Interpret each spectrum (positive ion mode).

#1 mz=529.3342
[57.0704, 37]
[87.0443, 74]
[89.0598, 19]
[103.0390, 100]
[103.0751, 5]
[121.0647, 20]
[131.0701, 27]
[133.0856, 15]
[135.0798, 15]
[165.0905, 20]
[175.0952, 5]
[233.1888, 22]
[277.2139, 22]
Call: Ion formula C28H49O9+; adduct and structure open. (p = 0.99). tR 20.4 min.
Fragment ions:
m/z 57.0704 C4H9+
m/z 87.0443 C4H7O2+
m/z 89.0598 C4H9O2+
m/z 103.0390 C4H7O3+
m/z 103.0751 C5H11O2+
m/z 121.0647 C8H9O+
m/z 131.0701 C6H11O3+
m/z 133.0856 C6H13O3+
m/z 135.0798 C9H11O+
m/z 165.0905 C10H13O2+
m/z 233.1888 C16H25O+

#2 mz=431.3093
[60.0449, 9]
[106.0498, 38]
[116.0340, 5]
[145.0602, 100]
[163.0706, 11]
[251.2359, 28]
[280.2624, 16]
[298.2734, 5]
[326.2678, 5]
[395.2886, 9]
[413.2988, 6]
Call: C22H43N2O6+; most likely C22H42N2O6 as [M+H]+. No structure assigned. Class: Carboxylic acids and derivatives. (p = 0.99). tR 20.4 min.
Fragment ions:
m/z 60.0449 C2H6NO+
m/z 106.0498 C3H8NO3+
m/z 116.0340 C4H6NO3+
m/z 145.0602 C5H9N2O3+
m/z 163.0706 C5H11N2O4+
m/z 251.2359 C17H31O+
m/z 280.2624 C18H34NO+
m/z 298.2734 C18H36NO2+
m/z 326.2678 C19H36NO3+
m/z 395.2886 C22H39N2O4+
m/z 413.2988 C22H41N2O5+
Candidates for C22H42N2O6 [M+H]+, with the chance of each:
N-3-hydroxy-13-methyl-hexadecanoyl glycyl-serine, CC(C)CCCCCCCCCCCC(O)CC(=O)NCC(=O)NC(CO)C(=O)O, p=0.30
CCCC(C)CCCCCCCCCC(O)CC(=O)NCC(=O)NC(CO)C(=O)O, p=0.07
CCCCCCCCCCCCCCC(O)CC(=O)NCC(=O)NC(CO)C(=O)O (in silico), p=0.05
something else, p=0.58

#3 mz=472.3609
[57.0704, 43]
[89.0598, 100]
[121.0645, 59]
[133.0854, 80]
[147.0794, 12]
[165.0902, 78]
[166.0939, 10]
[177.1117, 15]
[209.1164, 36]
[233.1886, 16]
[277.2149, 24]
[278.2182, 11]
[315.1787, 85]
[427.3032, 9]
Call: C26H50NO6+; most likely C26H46O6 as [M+NH4]+. No structure assigned. Class: Benzene and substituted derivatives. (p = 0.99). tR 20.4 min.
Fragment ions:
m/z 57.0704 C4H9+
m/z 121.0645 C8H9O+
m/z 147.0794 C10H11O+
m/z 165.0902 C10H13O2+
m/z 209.1164 C12H17O3+
m/z 233.1886 C16H25O+
m/z 315.1787 C16H27O6+
m/z 427.3032 C24H43O6+
Candidates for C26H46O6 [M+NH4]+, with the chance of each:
CCOCCOCCOCCOCCOCCOc1ccc(C(C)(C)CC(C)(C)C)cc1, p=0.50
something else, p=0.50

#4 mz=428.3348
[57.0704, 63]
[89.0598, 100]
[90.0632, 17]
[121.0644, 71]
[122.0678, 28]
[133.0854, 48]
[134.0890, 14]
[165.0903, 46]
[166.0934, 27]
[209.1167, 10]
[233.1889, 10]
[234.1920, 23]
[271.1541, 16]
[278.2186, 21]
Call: C24H46NO5+; most likely C24H42O5 as [M+NH4]+. No structure assigned. Class: Benzene and substituted derivatives. (p = 0.99). tR 20.5 min.
Fragment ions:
m/z 57.0704 C4H9+
m/z 121.0644 C8H9O+
m/z 165.0903 C10H13O2+
m/z 209.1167 C12H17O3+
m/z 233.1889 C16H25O+
m/z 271.1541 C14H23O5+
Candidates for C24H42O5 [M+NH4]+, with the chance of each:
CCOCCOCCOCCOCCOc1ccc(C(C)(C)CC(C)(C)C)cc1, p=0.16
something else, p=0.84

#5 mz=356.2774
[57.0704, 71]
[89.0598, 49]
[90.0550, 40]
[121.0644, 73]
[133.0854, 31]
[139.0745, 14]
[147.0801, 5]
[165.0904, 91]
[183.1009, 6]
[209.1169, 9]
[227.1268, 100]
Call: Ion formula C20H38NO4+; adduct and structure open. Class: Benzene and substituted derivatives. (p = 1.00). tR 20.6 min.
Fragment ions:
m/z 57.0704 C4H9+
m/z 121.0644 C8H9O+
m/z 139.0745 C8H11O2+
m/z 147.0801 C10H11O+
m/z 165.0904 C10H13O2+
m/z 183.1009 C10H15O3+
m/z 227.1268 C12H19O4+

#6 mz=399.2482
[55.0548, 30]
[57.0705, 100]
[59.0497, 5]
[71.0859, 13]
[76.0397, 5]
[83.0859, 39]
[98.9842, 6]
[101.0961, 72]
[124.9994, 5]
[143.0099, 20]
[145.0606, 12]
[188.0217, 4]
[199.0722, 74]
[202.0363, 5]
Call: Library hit: Tri(butoxyethyl)phosphate; C18H39O7P; [M+H]+; CCCCOCCOP(=O)(OCCOCCCC)OCCOCCCC. Compound class: Organic acids and derivatives > Organic phosphoric acids and derivatives. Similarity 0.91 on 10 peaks. tR 20.6 min.
Fragment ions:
m/z 55.0548 C4H7+
m/z 57.0705 C4H9+
m/z 59.0497 C3H7O+
m/z 83.0859 C6H11+
m/z 98.9842 H4O4P+
m/z 101.0961 C6H13O+
m/z 124.9994 C2H6O4P+
m/z 143.0099 C2H8O5P+
m/z 199.0722 C6H16O5P+

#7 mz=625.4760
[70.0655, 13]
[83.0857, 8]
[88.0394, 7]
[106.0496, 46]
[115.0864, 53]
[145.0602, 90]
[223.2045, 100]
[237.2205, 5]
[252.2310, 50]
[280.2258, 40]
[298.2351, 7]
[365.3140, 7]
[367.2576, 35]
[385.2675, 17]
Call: C35H65N2O7+; most likely C35H64N2O7 as [M+H]+. No structure assigned. Class: Carboxylic acids and derivatives. (p = 0.98). tR 20.6 min.
Fragment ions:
m/z 70.0655 C4H8N+
m/z 83.0857 C6H11+
m/z 88.0394 C3H6NO2+
m/z 106.0496 C3H8NO3+
m/z 115.0864 C5H11N2O+
m/z 145.0602 C5H9N2O3+
m/z 223.2045 C15H27O+
m/z 237.2205 C16H29O+
m/z 252.2310 C16H30NO+
m/z 280.2258 C17H30NO2+
m/z 365.3140 C22H41N2O2+
m/z 367.2576 C20H35N2O4+
m/z 385.2675 C20H37N2O5+
Candidates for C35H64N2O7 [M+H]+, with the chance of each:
CCCCCC=CCCCCCCCC(=O)OC(CCCCCCC)CCCCCCC(=O)NCC(=O)NC(CO)C(=O)O, p=0.18
CC(C)CCCCCCCC=CCCC(=O)OC(CCCCCCCCCC(C)C)CC(=O)NCC(=O)NC(CO)C(=O)O (in silico), p=0.09
something else, p=0.73

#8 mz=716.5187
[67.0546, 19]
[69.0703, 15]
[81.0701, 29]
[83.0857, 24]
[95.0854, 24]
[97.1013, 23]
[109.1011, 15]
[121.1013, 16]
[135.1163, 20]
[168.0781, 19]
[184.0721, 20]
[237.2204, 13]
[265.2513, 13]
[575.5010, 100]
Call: Ion formula C39H75NO8P+; adduct and structure open. Class: Glycerophospholipids. (p = 1.00). tR 20.8 min.
Fragment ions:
m/z 67.0546 C5H7+
m/z 69.0703 C5H9+
m/z 81.0701 C6H9+
m/z 83.0857 C6H11+
m/z 95.0854 C7H11+
m/z 97.1013 C7H13+
m/z 109.1011 C8H13+
m/z 121.1013 C9H13+
m/z 135.1163 C10H15+
m/z 168.0781 C5H15NO3P+
m/z 184.0721 C5H15NO4P+
m/z 237.2204 C16H29O+
m/z 265.2513 C18H33O+
m/z 575.5010 C37H67O4+

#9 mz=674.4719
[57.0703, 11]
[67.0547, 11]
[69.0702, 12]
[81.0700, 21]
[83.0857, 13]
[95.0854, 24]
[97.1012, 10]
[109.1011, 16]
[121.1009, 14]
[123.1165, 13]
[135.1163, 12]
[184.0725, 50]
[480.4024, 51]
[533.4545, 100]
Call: Ion formula C36H69NO8P+; adduct and structure open. Class: Glycerophospholipids. (p = 0.98). tR 20.8 min.
Fragment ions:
m/z 57.0703 C4H9+
m/z 67.0547 C5H7+
m/z 69.0702 C5H9+
m/z 81.0700 C6H9+
m/z 83.0857 C6H11+
m/z 95.0854 C7H11+
m/z 97.1012 C7H13+
m/z 109.1011 C8H13+
m/z 121.1009 C9H13+
m/z 123.1165 C9H15+
m/z 135.1163 C10H15+
m/z 184.0725 C5H15NO4P+
m/z 480.4024 C29H54NO4+
m/z 533.4545 C34H61O4+

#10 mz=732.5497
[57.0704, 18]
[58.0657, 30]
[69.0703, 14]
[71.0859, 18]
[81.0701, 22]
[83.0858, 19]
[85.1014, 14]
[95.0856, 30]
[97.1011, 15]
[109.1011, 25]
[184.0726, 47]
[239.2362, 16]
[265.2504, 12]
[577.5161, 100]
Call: C40H79NO8P+; most likely C40H78NO8P as [M+H]+. No structure assigned. Class: Glycerophospholipids. (p = 0.99). tR 20.9 min.
Fragment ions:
m/z 57.0704 C4H9+
m/z 58.0657 C3H8N+
m/z 69.0703 C5H9+
m/z 71.0859 C5H11+
m/z 81.0701 C6H9+
m/z 83.0858 C6H11+
m/z 85.1014 C6H13+
m/z 95.0856 C7H11+
m/z 97.1011 C7H13+
m/z 109.1011 C8H13+
m/z 184.0726 C5H15NO4P+
m/z 239.2362 C16H31O+
m/z 577.5161 C37H69O4+
Candidates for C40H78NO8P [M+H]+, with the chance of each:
PE-NMe(18:0/16:1(9Z)), CCCCCCC=CCCCCCCCC(=O)OC(COC(=O)CCCCCCCCCCCCCCCCC)COP(=O)(O)OCCNC, p=0.19
PE-NMe(16:1(9Z)/18:0), CCCCCCC=CCCCCCCCC(=O)OCC(COP(=O)(O)OCCNC)OC(=O)CCCCCCCCCCCCCCCCC, p=0.16
something else, p=0.65

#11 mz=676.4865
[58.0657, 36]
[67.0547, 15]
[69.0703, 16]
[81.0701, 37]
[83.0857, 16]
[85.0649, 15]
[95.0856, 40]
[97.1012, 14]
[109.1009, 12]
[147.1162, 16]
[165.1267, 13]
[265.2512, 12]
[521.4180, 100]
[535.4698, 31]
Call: Ion formula C36H71NO8P+; adduct and structure open. Class: Glycerophospholipids. (p = 1.00). tR 20.9 min.
Fragment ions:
m/z 58.0657 C3H8N+
m/z 67.0547 C5H7+
m/z 69.0703 C5H9+
m/z 81.0701 C6H9+
m/z 83.0857 C6H11+
m/z 85.0649 C5H9O+
m/z 95.0856 C7H11+
m/z 97.1012 C7H13+
m/z 109.1009 C8H13+
m/z 147.1162 C11H15+
m/z 165.1267 C11H17O+
m/z 265.2512 C18H33O+
m/z 521.4180 C32H57O5+
m/z 535.4698 C34H63O4+

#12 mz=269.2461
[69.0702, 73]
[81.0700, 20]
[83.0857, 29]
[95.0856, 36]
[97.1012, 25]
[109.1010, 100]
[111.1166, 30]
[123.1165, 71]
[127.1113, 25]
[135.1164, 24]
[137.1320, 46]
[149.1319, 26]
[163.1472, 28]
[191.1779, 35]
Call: C17H33O2+; most likely C17H32O2 as [M+H]+. No structure assigned. (p = 0.86). tR 21.0 min.
Fragment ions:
m/z 69.0702 C5H9+
m/z 81.0700 C6H9+
m/z 83.0857 C6H11+
m/z 95.0856 C7H11+
m/z 97.1012 C7H13+
m/z 109.1010 C8H13+
m/z 111.1166 C8H15+
m/z 123.1165 C9H15+
m/z 127.1113 C8H15O+
m/z 135.1164 C10H15+
m/z 137.1320 C10H17+
Candidates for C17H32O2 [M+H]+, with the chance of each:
CC(O)CC1C(C)(O)CCC2C(C)(C)CCCC21C, p=0.16
something else, p=0.84

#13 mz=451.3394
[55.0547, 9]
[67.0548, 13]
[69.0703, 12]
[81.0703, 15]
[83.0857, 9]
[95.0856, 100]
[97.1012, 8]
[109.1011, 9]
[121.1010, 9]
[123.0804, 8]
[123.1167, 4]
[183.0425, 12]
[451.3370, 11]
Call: Ion formula C27H47O5+; adduct and structure open. (p = 0.96). tR 21.1 min.
Fragment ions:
m/z 55.0547 C4H7+
m/z 67.0548 C5H7+
m/z 69.0703 C5H9+
m/z 81.0703 C6H9+
m/z 83.0857 C6H11+
m/z 95.0856 C7H11+
m/z 97.1012 C7H13+
m/z 109.1011 C8H13+
m/z 121.1010 C9H13+
m/z 123.0804 C8H11O+
m/z 123.1167 C9H15+
m/z 451.3370 C27H47O5+ (precursor)

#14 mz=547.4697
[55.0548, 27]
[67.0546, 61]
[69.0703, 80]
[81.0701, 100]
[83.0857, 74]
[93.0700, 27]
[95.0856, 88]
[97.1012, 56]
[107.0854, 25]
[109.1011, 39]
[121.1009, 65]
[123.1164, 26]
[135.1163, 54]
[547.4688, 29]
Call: Ion formula C35H63O4+; adduct and structure open. Class: Glycerolipids. (p = 0.99). tR 21.2 min.
Fragment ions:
m/z 55.0548 C4H7+
m/z 67.0546 C5H7+
m/z 69.0703 C5H9+
m/z 81.0701 C6H9+
m/z 83.0857 C6H11+
m/z 93.0700 C7H9+
m/z 95.0856 C7H11+
m/z 97.1012 C7H13+
m/z 107.0854 C8H11+
m/z 109.1011 C8H13+
m/z 121.1009 C9H13+
m/z 123.1164 C9H15+
m/z 135.1163 C10H15+
m/z 547.4688 C35H63O4+ (precursor)

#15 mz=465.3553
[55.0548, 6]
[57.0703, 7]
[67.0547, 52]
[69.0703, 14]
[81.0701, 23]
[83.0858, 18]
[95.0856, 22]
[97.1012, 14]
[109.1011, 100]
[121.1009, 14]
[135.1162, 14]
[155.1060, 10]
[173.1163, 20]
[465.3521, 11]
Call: Ion formula probably C28H49O5+. Possibly formed in the source. (p = 0.79). tR 21.2 min.
Fragment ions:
m/z 55.0548 C4H7+
m/z 57.0703 C4H9+
m/z 67.0547 C5H7+
m/z 69.0703 C5H9+
m/z 81.0701 C6H9+
m/z 83.0858 C6H11+
m/z 95.0856 C7H11+
m/z 97.1012 C7H13+
m/z 109.1011 C8H13+
m/z 121.1009 C9H13+
m/z 135.1162 C10H15+
m/z 155.1060 C9H15O2+
m/z 173.1163 C9H17O3+
m/z 465.3521 C28H49O5+ (precursor)

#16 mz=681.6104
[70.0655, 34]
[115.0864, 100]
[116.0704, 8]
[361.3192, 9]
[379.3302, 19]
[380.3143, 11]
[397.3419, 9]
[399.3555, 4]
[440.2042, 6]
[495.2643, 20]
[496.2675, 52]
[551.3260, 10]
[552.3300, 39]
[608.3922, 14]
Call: C41H81N2O5+; most likely C41H80N2O5 as [M+H]+. No structure assigned. Class: Carboxylic acids and derivatives. (p = 1.00). tR 21.3 min.
Fragment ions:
m/z 70.0655 C4H8N+
m/z 115.0864 C5H11N2O+
m/z 116.0704 C5H10NO2+
m/z 361.3192 C23H41N2O+
m/z 379.3302 C23H43N2O2+
m/z 380.3143 C23H42NO3+
m/z 397.3419 C23H45N2O3+
Candidates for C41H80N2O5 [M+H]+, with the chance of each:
CCCCCCCCCCCCCCCCCC(=O)OC(CCCCCCCCCCCCCCC)CC(=O)NC(CCCN)C(=O)O, p=0.43
CCCCCCCCCCCCCCCCCC(=O)OC(CCCCCCCCC)CCCCCCCC(=O)NC(CCCN)C(=O)O, p=0.06
something else, p=0.51

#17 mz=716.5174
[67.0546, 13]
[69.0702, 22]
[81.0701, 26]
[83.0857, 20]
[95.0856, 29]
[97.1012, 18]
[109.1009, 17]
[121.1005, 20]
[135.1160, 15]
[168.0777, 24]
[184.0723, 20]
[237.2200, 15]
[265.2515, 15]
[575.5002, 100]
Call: Ion formula C39H75NO8P+; adduct and structure open. Class: Glycerophospholipids. (p = 1.00). tR 21.3 min.
Fragment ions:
m/z 67.0546 C5H7+
m/z 69.0702 C5H9+
m/z 81.0701 C6H9+
m/z 83.0857 C6H11+
m/z 95.0856 C7H11+
m/z 97.1012 C7H13+
m/z 109.1009 C8H13+
m/z 121.1005 C9H13+
m/z 135.1160 C10H15+
m/z 168.0777 C5H15NO3P+
m/z 184.0723 C5H15NO4P+
m/z 237.2200 C16H29O+
m/z 265.2515 C18H33O+
m/z 575.5002 C37H67O4+

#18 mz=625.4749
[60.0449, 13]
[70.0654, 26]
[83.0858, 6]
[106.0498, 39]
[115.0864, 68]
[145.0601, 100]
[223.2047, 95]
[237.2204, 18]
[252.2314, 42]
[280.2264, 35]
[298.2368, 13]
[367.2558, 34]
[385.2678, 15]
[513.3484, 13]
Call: C35H65N2O7+; most likely C35H64N2O7 as [M+H]+. No structure assigned. Class: Carboxylic acids and derivatives. (p = 0.98). tR 21.4 min.
Fragment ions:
m/z 60.0449 C2H6NO+
m/z 70.0654 C4H8N+
m/z 83.0858 C6H11+
m/z 106.0498 C3H8NO3+
m/z 115.0864 C5H11N2O+
m/z 145.0601 C5H9N2O3+
m/z 223.2047 C15H27O+
m/z 237.2204 C16H29O+
m/z 252.2314 C16H30NO+
m/z 280.2264 C17H30NO2+
m/z 298.2368 C17H32NO3+
m/z 385.2678 C20H37N2O5+
Candidates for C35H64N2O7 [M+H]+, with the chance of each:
CCCCCC=CCCCCCCCC(=O)OC(CCCCCCC)CCCCCCC(=O)NCC(=O)NC(CO)C(=O)O, p=0.18
CC(C)CCCCCCCC=CCCC(=O)OC(CCCCCCCCCC(C)C)CC(=O)NCC(=O)NC(CO)C(=O)O (in silico), p=0.09
something else, p=0.73

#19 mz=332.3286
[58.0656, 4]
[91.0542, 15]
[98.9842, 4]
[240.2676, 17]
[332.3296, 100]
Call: Benzyl-dimethyl-tetradecylammonium, CCCCCCCCCCCCCC[N+](C)(C)Cc1ccccc1 or a close isomer (C23H42N, [M]+). Class: Benzene and substituted derivatives. (p = 0.97). tR 21.4 min.
Fragment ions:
m/z 58.0656 C3H8N+
m/z 91.0542 C7H7+
m/z 240.2676 C16H34N+
m/z 332.3296 C23H42N+ (precursor)
Candidates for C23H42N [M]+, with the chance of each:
Benzyl-dimethyl-tetradecylammonium, CCCCCCCCCCCCCC[N+](C)(C)Cc1ccccc1, p=0.97
something else, p=0.03

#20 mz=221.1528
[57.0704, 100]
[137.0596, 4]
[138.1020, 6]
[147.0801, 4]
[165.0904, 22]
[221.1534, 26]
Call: Ion formula C14H21O2+; adduct and structure open. (p = 1.00). tR 21.4 min.
Fragment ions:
m/z 57.0704 C4H9+
m/z 137.0596 C8H9O2+
m/z 147.0801 C10H11O+
m/z 165.0904 C10H13O2+
m/z 221.1534 C14H21O2+ (precursor)

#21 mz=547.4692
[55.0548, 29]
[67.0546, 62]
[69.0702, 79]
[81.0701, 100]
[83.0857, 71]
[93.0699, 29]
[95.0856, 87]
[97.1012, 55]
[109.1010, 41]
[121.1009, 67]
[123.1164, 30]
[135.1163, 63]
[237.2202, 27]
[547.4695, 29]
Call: Ion formula C35H63O4+; adduct and structure open. Class: Glycerolipids. (p = 0.99). tR 21.5 min.
Fragment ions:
m/z 55.0548 C4H7+
m/z 67.0546 C5H7+
m/z 69.0702 C5H9+
m/z 81.0701 C6H9+
m/z 83.0857 C6H11+
m/z 93.0699 C7H9+
m/z 95.0856 C7H11+
m/z 97.1012 C7H13+
m/z 109.1010 C8H13+
m/z 121.1009 C9H13+
m/z 123.1164 C9H15+
m/z 135.1163 C10H15+
m/z 237.2202 C16H29O+
m/z 547.4695 C35H63O4+ (precursor)

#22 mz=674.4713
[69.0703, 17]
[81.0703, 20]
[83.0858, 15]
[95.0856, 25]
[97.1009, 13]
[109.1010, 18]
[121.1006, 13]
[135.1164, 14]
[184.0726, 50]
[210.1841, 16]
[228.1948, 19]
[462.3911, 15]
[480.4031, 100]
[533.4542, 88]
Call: Ion formula C36H69NO8P+; adduct and structure open. Class: Glycerophospholipids. (p = 0.98). tR 21.5 min.
Fragment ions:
m/z 69.0703 C5H9+
m/z 81.0703 C6H9+
m/z 83.0858 C6H11+
m/z 95.0856 C7H11+
m/z 97.1009 C7H13+
m/z 109.1010 C8H13+
m/z 121.1006 C9H13+
m/z 135.1164 C10H15+
m/z 184.0726 C5H15NO4P+
m/z 210.1841 C13H24NO+
m/z 228.1948 C13H26NO2+
m/z 480.4031 C29H54NO4+
m/z 533.4542 C34H61O4+

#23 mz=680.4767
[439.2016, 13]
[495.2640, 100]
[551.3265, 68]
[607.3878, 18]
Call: Ion formula C42H67NO4P+; adduct and structure open. This ion alone may not settle the call. (p = 0.95). tR 21.6 min.
Fragment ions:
m/z 439.2016 C26H32O4P+
m/z 495.2640 C30H40O4P+
m/z 551.3265 C34H48O4P+
m/z 607.3878 C38H56O4P+

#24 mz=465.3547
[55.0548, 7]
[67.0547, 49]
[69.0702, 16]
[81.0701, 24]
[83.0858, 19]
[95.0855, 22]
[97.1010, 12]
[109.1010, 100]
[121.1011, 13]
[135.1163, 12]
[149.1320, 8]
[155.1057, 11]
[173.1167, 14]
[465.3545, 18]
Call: Ion formula probably C28H49O5+. Possibly formed in the source. (p = 0.86). tR 21.6 min.
Fragment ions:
m/z 55.0548 C4H7+
m/z 67.0547 C5H7+
m/z 69.0702 C5H9+
m/z 81.0701 C6H9+
m/z 83.0858 C6H11+
m/z 95.0855 C7H11+
m/z 97.1010 C7H13+
m/z 109.1010 C8H13+
m/z 121.1011 C9H13+
m/z 135.1163 C10H15+
m/z 149.1320 C11H17+
m/z 155.1057 C9H15O2+
m/z 173.1167 C9H17O3+
m/z 465.3545 C28H49O5+ (precursor)

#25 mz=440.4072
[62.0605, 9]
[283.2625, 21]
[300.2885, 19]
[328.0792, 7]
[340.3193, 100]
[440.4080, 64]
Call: C27H54NO3+; most likely C27H53NO3 as [M+H]+. No structure assigned. (p = 0.95). tR 21.8 min.
Fragment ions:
m/z 62.0605 C2H8NO+
m/z 283.2625 C18H35O2+
m/z 300.2885 C18H38NO2+
m/z 340.3193 C21H42NO2+
m/z 440.4080 C27H54NO3+ (precursor)
Candidates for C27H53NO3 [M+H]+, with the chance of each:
CCCCCCCCCCCCCCCC(=O)OCCN1C(C)(C)CC(O)CC1(C)C (in silico), p=0.20
something else, p=0.80

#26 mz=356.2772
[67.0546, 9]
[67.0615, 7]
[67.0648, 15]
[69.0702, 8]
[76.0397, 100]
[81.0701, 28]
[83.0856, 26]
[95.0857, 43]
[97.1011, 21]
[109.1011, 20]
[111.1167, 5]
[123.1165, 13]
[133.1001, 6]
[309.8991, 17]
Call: C20H38NO4+; most likely C20H37NO4 as [M+H]+. No structure assigned. Class: Carboxylic acids and derivatives. (p = 0.96). tR 21.8 min.
Fragment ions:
m/z 67.0546 C5H7+
m/z 69.0702 C5H9+
m/z 76.0397 C2H6NO2+
m/z 81.0701 C6H9+
m/z 83.0856 C6H11+
m/z 95.0857 C7H11+
m/z 97.1011 C7H13+
m/z 109.1011 C8H13+
m/z 111.1167 C8H15+
m/z 123.1165 C9H15+
m/z 133.1001 C10H13+

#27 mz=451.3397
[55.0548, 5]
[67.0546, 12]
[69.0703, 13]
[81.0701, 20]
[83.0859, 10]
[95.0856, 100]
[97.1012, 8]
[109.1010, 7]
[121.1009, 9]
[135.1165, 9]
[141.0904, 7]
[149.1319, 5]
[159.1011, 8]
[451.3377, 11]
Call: Ion formula C27H47O5+; adduct and structure open. (p = 0.96). tR 21.9 min.
Fragment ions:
m/z 55.0548 C4H7+
m/z 67.0546 C5H7+
m/z 69.0703 C5H9+
m/z 81.0701 C6H9+
m/z 83.0859 C6H11+
m/z 95.0856 C7H11+
m/z 97.1012 C7H13+
m/z 109.1010 C8H13+
m/z 121.1009 C9H13+
m/z 135.1165 C10H15+
m/z 141.0904 C8H13O2+
m/z 149.1319 C11H17+
m/z 159.1011 C8H15O3+
m/z 451.3377 C27H47O5+ (precursor)

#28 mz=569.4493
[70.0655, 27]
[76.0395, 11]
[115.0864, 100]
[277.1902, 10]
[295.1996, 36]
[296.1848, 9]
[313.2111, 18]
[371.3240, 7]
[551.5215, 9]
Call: C32H61N2O6+; most likely C32H60N2O6 as [M+H]+. No structure assigned. Class: Carboxylic acids and derivatives. (p = 0.92). tR 22.3 min.
Fragment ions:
m/z 70.0655 C4H8N+
m/z 76.0395 C2H6NO2+
m/z 115.0864 C5H11N2O+
m/z 277.1902 C16H25N2O2+
m/z 296.1848 C16H26NO4+
m/z 313.2111 C16H29N2O4+

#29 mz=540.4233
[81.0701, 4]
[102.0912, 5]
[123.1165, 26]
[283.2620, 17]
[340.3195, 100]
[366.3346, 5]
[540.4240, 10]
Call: Ion formula C31H58NO6+; adduct and structure open. Class: Fatty Acyls. (p = 0.99). tR 22.3 min.
Fragment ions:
m/z 81.0701 C6H9+
m/z 102.0912 C5H12NO+
m/z 123.1165 C9H15+
m/z 283.2620 C18H35O2+
m/z 340.3195 C21H42NO2+
m/z 366.3346 C23H44NO2+
m/z 540.4240 C31H58NO6+ (precursor)

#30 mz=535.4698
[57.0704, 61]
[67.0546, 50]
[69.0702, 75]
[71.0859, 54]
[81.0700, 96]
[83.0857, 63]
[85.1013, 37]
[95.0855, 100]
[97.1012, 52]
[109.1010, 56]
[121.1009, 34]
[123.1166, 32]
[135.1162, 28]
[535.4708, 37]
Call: Ion formula C34H63O4+; adduct and structure open. Class: Glycerolipids. (p = 1.00). tR 22.4 min.
Fragment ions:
m/z 57.0704 C4H9+
m/z 67.0546 C5H7+
m/z 69.0702 C5H9+
m/z 71.0859 C5H11+
m/z 81.0700 C6H9+
m/z 83.0857 C6H11+
m/z 85.1013 C6H13+
m/z 95.0855 C7H11+
m/z 97.1012 C7H13+
m/z 109.1010 C8H13+
m/z 121.1009 C9H13+
m/z 123.1166 C9H15+
m/z 135.1162 C10H15+
m/z 535.4708 C34H63O4+ (precursor)

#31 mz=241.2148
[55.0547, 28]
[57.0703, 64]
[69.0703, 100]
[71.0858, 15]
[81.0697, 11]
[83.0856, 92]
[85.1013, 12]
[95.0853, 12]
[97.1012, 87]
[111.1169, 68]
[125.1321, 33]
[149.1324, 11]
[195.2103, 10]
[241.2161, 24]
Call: Ion formula C15H29O2+; adduct and structure open. (p = 1.00). tR 22.4 min.
Fragment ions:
m/z 55.0547 C4H7+
m/z 57.0703 C4H9+
m/z 69.0703 C5H9+
m/z 71.0858 C5H11+
m/z 81.0697 C6H9+
m/z 83.0856 C6H11+
m/z 85.1013 C6H13+
m/z 95.0853 C7H11+
m/z 97.1012 C7H13+
m/z 111.1169 C8H15+
m/z 125.1321 C9H17+
m/z 195.2103 C14H27+
m/z 241.2161 C15H29O2+ (precursor)

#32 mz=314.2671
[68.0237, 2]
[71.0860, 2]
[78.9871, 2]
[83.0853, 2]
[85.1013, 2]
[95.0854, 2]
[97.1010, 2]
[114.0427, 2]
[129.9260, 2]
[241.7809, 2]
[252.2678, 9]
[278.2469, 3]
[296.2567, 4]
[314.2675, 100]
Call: Ion formula C18H36NO3+; adduct and structure open. (p = 1.00). tR 22.6 min.
Fragment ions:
m/z 71.0860 C5H11+
m/z 83.0853 C6H11+
m/z 85.1013 C6H13+
m/z 95.0854 C7H11+
m/z 97.1010 C7H13+
m/z 252.2678 C17H34N+
m/z 278.2469 C18H32NO+
m/z 296.2567 C18H34NO2+
m/z 314.2675 C18H36NO3+ (precursor)

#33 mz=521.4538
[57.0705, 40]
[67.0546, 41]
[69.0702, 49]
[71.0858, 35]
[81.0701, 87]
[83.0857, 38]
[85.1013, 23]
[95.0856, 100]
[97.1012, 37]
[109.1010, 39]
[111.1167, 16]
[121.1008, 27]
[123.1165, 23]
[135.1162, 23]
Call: Ion formula C33H61O4+; adduct and structure open. Class: Glycerolipids. (p = 0.99). tR 22.7 min.
Fragment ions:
m/z 57.0705 C4H9+
m/z 67.0546 C5H7+
m/z 69.0702 C5H9+
m/z 71.0858 C5H11+
m/z 81.0701 C6H9+
m/z 83.0857 C6H11+
m/z 85.1013 C6H13+
m/z 95.0856 C7H11+
m/z 97.1012 C7H13+
m/z 109.1010 C8H13+
m/z 111.1167 C8H15+
m/z 121.1008 C9H13+
m/z 123.1165 C9H15+
m/z 135.1162 C10H15+

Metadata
Organism or sample type: Lutibacter oceani
Instrument: Q Exactive Plus
Preparation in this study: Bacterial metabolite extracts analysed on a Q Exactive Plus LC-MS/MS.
Material: bacterial metabolite extract
Setting: Wadden Sea isolate
Project: microbeMASST submission MPI Bremen
Tags: Bacteria, Metabolite extract
